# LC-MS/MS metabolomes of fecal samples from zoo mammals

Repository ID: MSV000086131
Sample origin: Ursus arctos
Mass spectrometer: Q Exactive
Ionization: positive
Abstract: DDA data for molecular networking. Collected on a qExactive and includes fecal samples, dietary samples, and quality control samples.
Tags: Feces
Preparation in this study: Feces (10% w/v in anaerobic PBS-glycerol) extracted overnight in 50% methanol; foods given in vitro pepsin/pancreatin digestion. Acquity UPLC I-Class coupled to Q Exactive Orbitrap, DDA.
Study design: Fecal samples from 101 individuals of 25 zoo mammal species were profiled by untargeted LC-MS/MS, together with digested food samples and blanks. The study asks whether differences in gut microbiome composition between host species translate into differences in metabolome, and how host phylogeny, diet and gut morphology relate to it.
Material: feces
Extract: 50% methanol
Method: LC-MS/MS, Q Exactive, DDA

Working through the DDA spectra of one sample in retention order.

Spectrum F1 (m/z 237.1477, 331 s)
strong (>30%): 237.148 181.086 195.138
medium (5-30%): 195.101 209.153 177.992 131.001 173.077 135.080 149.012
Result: Ion formula C14H21O3+; adduct and structure open.
Possible structures for C14H20O3 [M+H]+ (probability): CC1CC2(C)CC1(C)C1(C)C(=O)OC(=O)C21C, p=0.14; Terrefuranone, CCC=CC=CC1(C)OC(CC(C)O)=CC1=O, p=0.04; none of these, p=0.82

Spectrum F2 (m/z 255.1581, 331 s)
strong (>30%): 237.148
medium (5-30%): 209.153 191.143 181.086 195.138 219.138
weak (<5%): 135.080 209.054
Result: C14H23O4+; most likely C14H22O4 as [M+H]+. No structure assigned.

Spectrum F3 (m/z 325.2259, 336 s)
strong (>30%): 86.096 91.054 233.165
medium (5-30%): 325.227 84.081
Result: Ion formula C21H29N2O+; adduct and structure open. Class: Carboxylic acids and derivatives.

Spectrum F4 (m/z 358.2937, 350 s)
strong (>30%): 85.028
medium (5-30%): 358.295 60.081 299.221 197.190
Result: Level 3: CAR 13:0 | C20H39NO4 | [M+H]+.

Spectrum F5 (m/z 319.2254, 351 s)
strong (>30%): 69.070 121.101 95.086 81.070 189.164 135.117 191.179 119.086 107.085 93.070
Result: Ion formula C20H31O3+; adduct and structure open.
